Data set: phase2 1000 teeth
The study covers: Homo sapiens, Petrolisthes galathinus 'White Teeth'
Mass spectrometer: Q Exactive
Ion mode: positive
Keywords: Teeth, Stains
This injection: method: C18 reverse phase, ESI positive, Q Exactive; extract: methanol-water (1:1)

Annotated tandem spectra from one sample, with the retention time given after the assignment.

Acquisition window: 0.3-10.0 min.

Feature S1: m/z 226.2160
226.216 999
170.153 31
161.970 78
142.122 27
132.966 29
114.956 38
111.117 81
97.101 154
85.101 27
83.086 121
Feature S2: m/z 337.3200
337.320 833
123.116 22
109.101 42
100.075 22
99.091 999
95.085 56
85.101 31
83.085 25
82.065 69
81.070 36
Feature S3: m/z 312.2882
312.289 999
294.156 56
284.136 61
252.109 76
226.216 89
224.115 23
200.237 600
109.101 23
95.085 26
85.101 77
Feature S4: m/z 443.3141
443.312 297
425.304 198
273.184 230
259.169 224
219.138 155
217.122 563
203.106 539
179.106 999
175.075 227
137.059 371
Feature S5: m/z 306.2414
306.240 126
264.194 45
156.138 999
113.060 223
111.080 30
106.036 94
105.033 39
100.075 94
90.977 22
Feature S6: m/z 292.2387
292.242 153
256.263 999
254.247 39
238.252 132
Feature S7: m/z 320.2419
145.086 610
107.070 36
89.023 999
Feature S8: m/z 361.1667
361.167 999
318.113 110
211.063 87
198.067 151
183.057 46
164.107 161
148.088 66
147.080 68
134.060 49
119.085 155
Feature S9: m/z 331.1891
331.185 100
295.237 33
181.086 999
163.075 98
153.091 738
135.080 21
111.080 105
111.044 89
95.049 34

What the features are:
S1 (226.2160): The ion is C14H28NO+. Retention time: 5.4 min.
Annotated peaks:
  226.216 C14H28NO+ precursor
  170.153 C10H20NO+
  142.122 C8H16NO+
  111.117 C8H15+
  97.101 C7H13+
  85.101 C6H13+
  83.086 C6H11+
S2 (337.3200): The ion is C21H41N2O+. Retention time: 6.4 min.
Annotated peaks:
  337.320 C21H41N2O+ precursor
  109.101 C8H13+
  99.091 C5H11N2+
  95.085 C7H11+
  82.065 C5H8N+
S3 (312.2882): The ion is C19H38NO2+. Retention time: 6.3 min.
Annotated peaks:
  312.289 C19H38NO2+ precursor
  226.216 C14H28NO+
  200.237 C13H30N+
  95.085 C7H11+
  85.101 C6H13+
S4 (443.3141): The ion is C28H43O4+. Retention time: 6.2 min.
Annotated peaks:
  443.312 C28H43O4+ precursor
  425.304 C28H41O3+
  273.184 C18H25O2+
  259.169 C17H23O2+
  219.138 C14H19O2+
  217.122 C14H17O2+
  203.106 C13H15O2+
  179.106 C11H15O2+
  175.075 C11H11O2+
  137.059 C8H9O2+
S5 (306.2414): The ion is C19H32NO2+. Retention time: 6.6 min.
Annotated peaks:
  306.240 C19H32NO2+ precursor
  264.194 C16H26NO2+
  156.138 C9H18NO+
  113.060 C6H9O2+
  100.075 C5H10NO+
S6 (292.2387): The ion is C16H35ClNO+. Retention time: 4.0 min.
Chance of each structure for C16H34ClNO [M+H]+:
  6-chloro-4-(dimethylamino)tetradecan-2-ol, CCCCCCCCC(Cl)CC(CC(C)O)N(C)C: 15%
  2-chloro-N,N-dimethyl-4-(8-methylnonoxy)butan-2-amine, CC(C)CCCCCCCOCCC(C)(Cl)N(C)C: 6%
  not listed: 79%
Annotated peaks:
  292.242 C16H35ClNO+ precursor
  256.263 C16H34NO+
  238.252 C16H32N+
S7 (320.2419): The ion is C16H34NO5+. Retention time: 5.9 min.
Annotated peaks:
  145.086 C7H13O3+
  89.023 C3H5O3+
S8 (361.1667): Ion C20H26ClN2O2+, likely [M+H]+ of C20H25ClN2O2; structure open. Likely class: Prenol lipids. Retention time: 6.1 min.
Chance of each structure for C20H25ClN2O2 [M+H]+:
  Cc1cc(O)c(C(C)C)cc1N=Nc1cc(C(C)C)c(O)c(Cl)c1C (in silico): 10%
  not listed: 90%
Annotated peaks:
  361.167 C20H26ClN2O2+ precursor
  318.113 C17H19ClN2O2+•
  211.063 C10H12ClN2O+
  198.067 C10H13ClNO+
  183.057 C10H12ClO+
  164.107 C10H14NO+
  148.088 C7H15ClN+
  147.080 C10H11O+
  134.060 C8H8NO+
  119.085 C9H11+
S9 (331.1891): The ion is C20H27O4+. Retention time: 5.4 min.
Annotated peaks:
  181.086 C10H13O3+
  163.075 C10H11O2+
  153.091 C9H13O2+
  111.080 C7H11O+
  111.044 C6H7O2+
